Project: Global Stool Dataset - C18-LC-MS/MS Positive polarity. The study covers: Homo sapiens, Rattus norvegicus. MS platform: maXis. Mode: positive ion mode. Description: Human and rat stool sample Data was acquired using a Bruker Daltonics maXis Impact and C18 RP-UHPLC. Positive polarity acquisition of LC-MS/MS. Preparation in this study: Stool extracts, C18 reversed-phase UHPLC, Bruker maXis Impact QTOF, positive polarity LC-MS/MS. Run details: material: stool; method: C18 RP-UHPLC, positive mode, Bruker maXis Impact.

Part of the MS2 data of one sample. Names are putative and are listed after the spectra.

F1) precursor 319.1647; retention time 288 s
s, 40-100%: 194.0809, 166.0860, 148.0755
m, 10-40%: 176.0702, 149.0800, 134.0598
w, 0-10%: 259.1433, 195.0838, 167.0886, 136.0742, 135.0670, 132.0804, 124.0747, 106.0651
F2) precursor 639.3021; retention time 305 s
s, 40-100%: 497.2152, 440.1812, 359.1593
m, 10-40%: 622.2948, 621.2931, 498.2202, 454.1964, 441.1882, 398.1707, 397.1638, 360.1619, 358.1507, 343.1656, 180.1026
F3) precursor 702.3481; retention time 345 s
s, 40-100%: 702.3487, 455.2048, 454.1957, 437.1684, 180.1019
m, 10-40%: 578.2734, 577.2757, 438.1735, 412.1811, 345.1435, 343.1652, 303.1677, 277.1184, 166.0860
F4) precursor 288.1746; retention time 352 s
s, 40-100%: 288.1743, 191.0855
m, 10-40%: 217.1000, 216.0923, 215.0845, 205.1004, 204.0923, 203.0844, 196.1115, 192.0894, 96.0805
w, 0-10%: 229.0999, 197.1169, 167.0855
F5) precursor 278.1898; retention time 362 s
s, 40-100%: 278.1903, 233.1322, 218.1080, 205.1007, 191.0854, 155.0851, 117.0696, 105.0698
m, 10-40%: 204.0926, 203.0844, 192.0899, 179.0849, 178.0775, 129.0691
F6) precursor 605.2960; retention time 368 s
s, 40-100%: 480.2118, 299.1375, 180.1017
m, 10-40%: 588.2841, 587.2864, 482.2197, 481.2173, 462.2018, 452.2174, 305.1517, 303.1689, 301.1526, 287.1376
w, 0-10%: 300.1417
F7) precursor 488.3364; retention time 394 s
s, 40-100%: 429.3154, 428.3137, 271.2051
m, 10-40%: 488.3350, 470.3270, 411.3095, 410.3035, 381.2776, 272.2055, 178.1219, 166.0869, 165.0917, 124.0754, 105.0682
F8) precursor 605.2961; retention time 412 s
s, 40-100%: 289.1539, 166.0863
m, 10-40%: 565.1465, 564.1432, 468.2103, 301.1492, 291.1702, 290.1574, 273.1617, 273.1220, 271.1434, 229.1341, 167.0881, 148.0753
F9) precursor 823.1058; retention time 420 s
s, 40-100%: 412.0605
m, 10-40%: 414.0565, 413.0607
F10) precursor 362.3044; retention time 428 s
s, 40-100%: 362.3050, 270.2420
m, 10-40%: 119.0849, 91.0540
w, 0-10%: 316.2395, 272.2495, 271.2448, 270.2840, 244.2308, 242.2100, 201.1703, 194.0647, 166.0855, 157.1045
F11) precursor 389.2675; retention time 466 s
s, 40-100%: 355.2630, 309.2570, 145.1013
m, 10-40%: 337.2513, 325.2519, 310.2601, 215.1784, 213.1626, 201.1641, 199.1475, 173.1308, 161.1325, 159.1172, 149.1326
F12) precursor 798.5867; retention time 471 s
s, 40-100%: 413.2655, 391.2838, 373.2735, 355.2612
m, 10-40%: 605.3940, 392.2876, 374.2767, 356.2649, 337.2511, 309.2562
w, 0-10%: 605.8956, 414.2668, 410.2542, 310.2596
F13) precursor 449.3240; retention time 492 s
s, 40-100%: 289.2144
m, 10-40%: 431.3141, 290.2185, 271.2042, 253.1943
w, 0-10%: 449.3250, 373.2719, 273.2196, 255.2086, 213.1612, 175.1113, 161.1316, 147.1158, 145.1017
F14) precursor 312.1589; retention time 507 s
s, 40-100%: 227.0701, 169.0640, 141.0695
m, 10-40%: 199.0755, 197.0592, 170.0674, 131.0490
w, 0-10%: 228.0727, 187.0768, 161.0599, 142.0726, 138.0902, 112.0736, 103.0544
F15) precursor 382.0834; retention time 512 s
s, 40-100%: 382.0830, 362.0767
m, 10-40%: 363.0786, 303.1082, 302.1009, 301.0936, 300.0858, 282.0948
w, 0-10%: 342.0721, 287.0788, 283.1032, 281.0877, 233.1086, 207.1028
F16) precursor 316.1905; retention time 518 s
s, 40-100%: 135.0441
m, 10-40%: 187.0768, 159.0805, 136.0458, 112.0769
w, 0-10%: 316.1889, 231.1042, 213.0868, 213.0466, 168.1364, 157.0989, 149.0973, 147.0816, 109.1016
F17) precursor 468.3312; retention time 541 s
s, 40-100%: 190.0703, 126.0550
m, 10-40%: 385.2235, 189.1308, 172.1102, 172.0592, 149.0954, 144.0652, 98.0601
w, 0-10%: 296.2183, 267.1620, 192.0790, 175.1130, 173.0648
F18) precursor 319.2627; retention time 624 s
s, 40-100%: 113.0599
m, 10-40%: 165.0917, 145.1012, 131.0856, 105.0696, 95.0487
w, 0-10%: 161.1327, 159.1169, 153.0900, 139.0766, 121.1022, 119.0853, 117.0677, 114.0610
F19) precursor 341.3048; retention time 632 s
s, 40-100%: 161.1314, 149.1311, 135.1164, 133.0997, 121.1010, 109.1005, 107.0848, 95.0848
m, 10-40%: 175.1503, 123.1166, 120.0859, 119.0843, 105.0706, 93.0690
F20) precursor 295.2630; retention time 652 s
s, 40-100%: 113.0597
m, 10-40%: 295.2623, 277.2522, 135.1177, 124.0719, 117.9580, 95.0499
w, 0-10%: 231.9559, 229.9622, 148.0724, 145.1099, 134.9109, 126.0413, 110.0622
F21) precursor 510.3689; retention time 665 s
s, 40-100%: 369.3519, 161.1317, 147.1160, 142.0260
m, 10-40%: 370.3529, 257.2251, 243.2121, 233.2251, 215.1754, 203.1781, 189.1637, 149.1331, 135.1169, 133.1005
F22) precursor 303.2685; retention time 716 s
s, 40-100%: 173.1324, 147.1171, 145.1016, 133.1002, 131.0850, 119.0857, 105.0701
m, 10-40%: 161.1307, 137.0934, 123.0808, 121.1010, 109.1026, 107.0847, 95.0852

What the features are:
F1 (319.1647): Likely formula C17H22N2O4 ([M+H]+, ion C17H23N2O4+).
Assigned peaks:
259.1433 = C15H19N2O2+ (loss of C2H4O2)
194.0809 = C10H12NO3+ (loss of C7H11NO)
176.0702 = C10H10NO2+ (loss of C7H13NO2)
166.0860 = C9H12NO2+ (loss of C8H11NO2)
148.0755 = C9H10NO+ (loss of C8H13NO3)
134.0598 = C8H8NO+ (loss of C9H15NO3)
132.0804 = C9H10N+ (loss of C8H13NO4)
124.0747 = C7H10NO+ (loss of C10H13NO3)
106.0651 = C7H8N+
F2 (639.3021): Likely formula C33H42N4O9 ([M+H]+, ion C33H43N4O9+). Class: Tetrapyrroles and derivatives.
Assigned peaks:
497.2152 = C28H33O8+ (loss of C5H10N4O)
454.1964 = C24H28N3O6+ (loss of C9H15NO3)
440.1812 = C23H26N3O6+ (loss of C10H17NO3)
398.1707 = C21H24N3O5+
397.1638 = C23H25O6+
359.1593 = C19H23N2O5+
358.1507 = C19H22N2O5+•
343.1656 = C19H23N2O4+
F3 (702.3481): C37H43F3N9O2+ fits the precursor and fragments; [M+H]+ of C37H42F3N9O2. Structure not assigned.
Assigned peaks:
702.3487 = C37H43F3N9O2+ precursor
166.0860 = C9H12NO2+
F4 (288.1746): Cyproheptadine, CN1CCC(=C2c3ccccc3C=Cc3ccccc32)CC1 or a close isomer (C21H21N, [M+H]+).
Ranked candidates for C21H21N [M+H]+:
Cyproheptadine, CN1CCC(=C2c3ccccc3C=Cc3ccccc32)CC1, p=13%
none of these, p=87%
Assigned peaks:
288.1743 = C21H22N+ precursor
229.0999 = C18H13+ (loss of C3H9N)
217.1000 = C17H13+ (loss of C4H9N)
216.0923 = C17H12+•
215.0845 = C17H11+ (loss of C4H11N)
205.1004 = C16H13+ (loss of C5H9N)
204.0923 = C16H12+•
203.0844 = C16H11+ (loss of C5H11N)
196.1115 = C14H14N+ (loss of C7H8)
191.0855 = C15H11+ (loss of C6H11N)
167.0855 = C13H11+ (loss of C8H11N)
96.0805 = C6H10N+ (loss of C15H12)
F5 (278.1898): Ion formula C20H24N+; adduct and structure open.
Assigned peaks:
278.1903 = C20H24N+ precursor
233.1322 = C18H17+ (loss of C2H7N)
218.1080 = C17H14+•
205.1007 = C16H13+ (loss of C4H11N)
204.0926 = C16H12+•
191.0854 = C15H11+ (loss of C5H13N)
179.0849 = C14H11+ (loss of C6H13N)
178.0775 = C14H10+•
155.0851 = C12H11+ (loss of C8H13N)
129.0691 = C10H9+ (loss of C10H15N)
117.0696 = C9H9+ (loss of C11H15N)
105.0698 = C8H9+ (loss of C12H15N)
F6 (605.2960): Likely formula C33H40N4O7 ([M+H]+, ion C33H41N4O7+).
Assigned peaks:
587.2864 = C33H39N4O6+ (loss of H2O)
480.2118 = C26H30N3O6+ (loss of C7H11NO)
462.2018 = C26H28N3O5+ (loss of C7H13NO2)
452.2174 = C25H30N3O5+ (loss of C8H11NO2)
303.1689 = C17H23N2O3+
301.1526 = C17H21N2O3+
299.1375 = C17H19N2O3+
287.1376 = C16H19N2O3+
F7 (488.3364): Ion formula C29H46NO5+; adduct and structure open.
Assigned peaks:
488.3350 = C29H46NO5+ precursor
470.3270 = C29H44NO4+ (loss of H2O)
428.3137 = C27H42NO3+ (loss of C2H4O2)
411.3095 = C24H43O5+ (loss of C5H3N)
410.3035 = C27H40NO2+ (loss of C2H6O3)
381.2776 = C26H37O2+ (loss of C3H9NO3)
271.2051 = C19H27O+
178.1219 = C11H16NO+
124.0754 = C7H10NO+
F8 (605.2961): Ion formula C33H41N4O7+; adduct and structure open. Class: Tetrapyrroles and derivatives.
Assigned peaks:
468.2103 = C25H30N3O6+ (loss of C8H11NO)
301.1492 = C12H21N4O5+
291.1702 = C16H23N2O3+
289.1539 = C16H21N2O3+
273.1220 = C15H17N2O3+
271.1434 = C16H19N2O2+
166.0863 = C9H12NO2+
148.0753 = C9H10NO+
F9 (823.1058): Ion formula C34H25F6N6O8S2+; adduct and structure open. Class: Azoles.
F10 (362.3044): Ion formula C23H40NO2+; adduct and structure open.
Assigned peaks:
362.3050 = C23H40NO2+ precursor
270.2420 = C16H32NO2+ (loss of C7H8)
242.2100 = C14H28NO2+ (loss of C9H12)
166.0855 = C9H12NO2+ (loss of C14H28)
119.0849 = C9H11+
91.0540 = C7H7+
F11 (389.2675): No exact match. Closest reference: 12-Ketolithocholic acid, CC(CCC(=O)O)C1CCC2C3CCC4CC(O)CCC4(C)C3CC(=O)C12C ([M+H]+ 391.2843), shifted by -2.0157 (-H2). Ion C24H37O4+, neutral C24H36O4. Reads as two fewer hydrogens (one more ring or double bond). The link is tentative.
Assigned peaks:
325.2519 = C23H33O+ (loss of CH2O2 + H2O)
309.2570 = C23H33+ (loss of CH4O4)
215.1784 = C16H23+ (loss of C8H14O4)
213.1626 = C16H21+ (loss of C8H16O4)
201.1641 = C15H21+ (loss of C9H16O4)
199.1475 = C15H19+ (loss of C9H18O4)
161.1325 = C12H17+
159.1172 = C12H15+
149.1326 = C11H17+
145.1013 = C11H13+
F12 (798.5867): Ion formula C48H80NO8+; adduct and structure open. Another ion of the same compound would help confirm this.
Assigned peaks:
410.2542 = C22H36NO6+
391.2838 = C24H39O4+
373.2735 = C24H37O3+
355.2612 = C24H35O2+
337.2511 = C24H33O+
309.2562 = C23H33+
F13 (449.3240): Likely formula C27H44O5 ([M+H]+, ion C27H45O5+).
Assigned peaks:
449.3250 = C27H45O5+ precursor
431.3141 = C27H43O4+ (loss of H2O)
373.2719 = C24H37O3+ (loss of C3H8O2)
289.2144 = C19H29O2+ (loss of C8H16O3)
273.2196 = C19H29O+ (loss of C8H16O4)
271.2042 = C19H27O+ (loss of C8H18O4)
175.1113 = C12H15O+
161.1316 = C12H17+
147.1158 = C11H15+
145.1017 = C11H13+
F14 (312.1589): Ion formula C19H22NO3+; adduct and structure open. Class: Benzodioxoles.
Assigned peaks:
227.0701 = C14H11O3+ (loss of C5H11N)
199.0755 = C13H11O2+ (loss of C6H11NO)
197.0592 = C13H9O2+ (loss of C6H13NO)
169.0640 = C12H9O+ (loss of C7H13NO2)
161.0599 = C10H9O2+ (loss of C9H13NO)
141.0695 = C11H9+ (loss of C8H13NO3)
138.0902 = C8H12NO+ (loss of C11H10O2)
131.0490 = C9H7O+ (loss of C10H15NO2)
103.0544 = C8H7+
F15 (382.0834): [M+H]+ of celecoxib (C17H14F3N3O2S); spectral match. Cc1ccc(-c2cc(C(F)(F)F)nn2-c2ccc(S(N)(=O)=O)cc2)cc1.
Assigned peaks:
382.0830 = C17H15F3N3O2S+ precursor
362.0767 = C17H14F2N3O2S+ (loss of HF)
303.1082 = C17H14F3N2+ (piece *c1ccc(-n2nc(C(F)(F)F)cc2-c2ccc(C)cc2)cc1)
302.1009 = C17H13F3N2+•
301.0936 = C17H12F3N2+ (piece *c1ccc(-n2nc(C(F)(F)F)cc2-c2ccc(C)cc2)cc1)
287.0788 = C16H10F3N2+ (loss of CH5NO2S)
283.1032 = C17H13F2N2+ (loss of H2FNO2S)
282.0948 = C17H12F2N2+•
233.1086 = C13H14FN2O+ (loss of C4HF2NOS)
F16 (316.1905): Ion formula C19H26NO3+; adduct and structure open.
Assigned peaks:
316.1889 = C19H26NO3+ precursor
159.0805 = C11H11O+ (loss of C8H15NO2)
135.0441 = C8H7O2+ (loss of C11H19NO)
109.1016 = C8H13+
F17 (468.3312): Ion formula C26H46NO6+; adduct and structure open.
Assigned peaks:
190.0703 = C7H12NO5+
172.0592 = C7H10NO4+
149.0954 = C10H13O+
144.0652 = C6H10NO3+
126.0550 = C6H8NO2+
98.0601 = C5H8NO+
F18 (319.2627): Ion formula C21H35O2+; adduct and structure open.
Assigned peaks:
161.1327 = C12H17+ (loss of C9H18O2)
159.1169 = C12H15+ (loss of C9H20O2)
153.0900 = C9H13O2+ (loss of C12H22)
145.1012 = C11H13+ (loss of C10H22O2)
131.0856 = C10H11+ (loss of C11H24O2)
119.0853 = C9H11+
113.0599 = C6H9O2+
105.0696 = C8H9+
95.0487 = C6H7O+
F19 (341.3048): Ion formula C21H41O3+; adduct and structure open. Another ion of the same compound would help confirm this.
Assigned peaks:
161.1314 = C12H17+ (loss of C9H24O3)
149.1311 = C11H17+ (loss of C10H24O3)
135.1164 = C10H15+
123.1166 = C9H15+
121.1010 = C9H13+
119.0843 = C9H11+
109.1005 = C8H13+
107.0848 = C8H11+
95.0848 = C7H11+
93.0690 = C7H9+
F20 (295.2630): Ion formula C19H35O2+; adduct and structure open.
Assigned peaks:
295.2623 = C19H35O2+ precursor
277.2522 = C19H33O+ (loss of H2O)
113.0597 = C6H9O2+ (loss of C13H26)
95.0499 = C6H7O+
F21 (510.3689): Level 3: C29H52NO4P | [M+H]+ | CC(C)CCCC(C)C1CCC2C3CC=C4CC(OP(=O)(O)OCCN)CCC4(C)C3CCC12C or isomer.
Assigned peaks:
369.3519 = C27H45+ (loss of C2H8NO4P)
257.2251 = C19H29+
233.2251 = C17H29+
203.1781 = C15H23+
189.1637 = C14H21+
161.1317 = C12H17+
147.1160 = C11H15+
142.0260 = C2H9NO4P+
135.1169 = C10H15+
133.1005 = C10H13+
F22 (303.2685): Ion formula C21H35O+; adduct and structure open.
Assigned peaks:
173.1324 = C13H17+ (loss of C8H18O)
147.1171 = C11H15+ (loss of C10H20O)
145.1016 = C11H13+ (loss of C10H22O)
133.1002 = C10H13+ (loss of C11H22O)
131.0850 = C10H11+ (loss of C11H24O)
123.0808 = C8H11O+ (loss of C13H24)
121.1010 = C9H13+ (loss of C12H22O)
119.0857 = C9H11+ (loss of C12H24O)
107.0847 = C8H11+ (loss of C13H24O)
105.0701 = C8H9+ (loss of C13H26O)
95.0852 = C7H11+
